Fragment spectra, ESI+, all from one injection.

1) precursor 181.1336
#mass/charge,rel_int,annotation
181.1338,100.0,C10H17N2O+ (precursor)
164.1074,6.7,C10H14NO+ loss of NH3
153.1387,44.1,C9H17N2+ loss of CO
153.1021,10.6,C8H13N2O+ loss of C2H4
139.1233,5.6,C8H15N2+ loss of C2H2O
138.0791,4.0,
125.0712,18.9,C6H9N2O+ loss of C4H8
124.1119,2.9,C8H14N+ loss of C2H3NO
114.0553,5.4,
113.0711,4.3,C5H9N2O+ loss of C5H8
98.0969,12.4,C6H12N+ loss of C4H5NO
98.0606,4.0,C5H8NO+ loss of C5H9N
97.0764,5.0,C5H9N2+ loss of C5H8O
96.0813,56.6,C6H10N+ loss of C4H7NO
96.0449,3.3,C5H6NO+ loss of C5H11N
86.0969,5.7,C5H12N+ loss of C5H5NO
86.0606,16.7,C4H8NO+ loss of C6H9N
85.0767,3.4,C4H9N2+ loss of C6H8O
84.0812,3.3,C5H10N+ loss of C5H7NO
84.0449,3.5,C4H6NO+ loss of C6H11N
81.0703,3.7,C6H9+ loss of C4H8N2O
81.0578,6.5,
79.0548,10.3,C6H7+ loss of C4H10N2O
70.0658,8.9,C4H8N+ loss of C6H9NO
69.0705,4.0,C5H9+ loss of C5H8N2O
68.0501,12.7,C4H6N+ loss of C6H11NO
57.0706,3.3,C4H9+ loss of C6H8N2O
56.0501,3.2,C3H6N+ loss of C7H11NO
-> Composition C10H17N2O+; not identified further. Likely class: Carboxylic acids and derivatives. Estimated probability 1.00. Retention time: 501 s.

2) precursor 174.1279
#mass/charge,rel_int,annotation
174.1278,100.0,C12H16N+ (precursor)
167.0554,5.1,
159.1046,8.4,C11H13N+•
158.0970,4.2,C11H12N+ loss of CH4
146.0599,4.5,
145.0888,4.4,C10H11N+•
135.9693,10.5,
132.0810,25.0,C9H10N+ loss of C3H6
125.9617,2.4,
118.0653,13.1,C8H8N+ loss of C4H8
117.9588,10.8,
93.0577,6.3,C6H7N+•
89.9851,2.4,
89.9640,17.8,
89.9405,2.5,
88.0221,18.0,
72.9381,3.3,
67.0224,2.5,
57.0706,20.5,C4H9+ loss of C8H7N
-> Composition C12H16N+; not identified further. Estimated probability 1.00. Retention time: 504 s.
Possible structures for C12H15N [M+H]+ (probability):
  0.24 2,2,4-Trimethyl-1,2-dihydroquinoline, CC1=CC(C)(C)Nc2ccccc21
  0.14 3-tert-butyl-1H-indole, CC(C)(C)c1c[nH]c2ccccc12
  0.05 3-(2-methylpropyl)-1H-indole, CC(C)Cc1c[nH]c2ccccc12
  0.57 something else

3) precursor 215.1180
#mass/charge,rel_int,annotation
215.1169,39.4,C13H15N2O+ (precursor)
187.1230,100.0,C12H15N2+ loss of CO
170.0959,10.3,C12H12N+ loss of CH3NO
160.1119,8.1,C11H14N+ loss of C2HNO
130.0652,5.3,C9H8N+ loss of C4H7NO
97.1013,4.5,
-> Composition C13H15N2O+; not identified further. Estimated probability 0.99. Retention time: 504 s.

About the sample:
Organism or sample type: Bacillus subtilis
Run details: treatment: asulam
Dataset: ChemProp2-Xenobiotic Metabolism
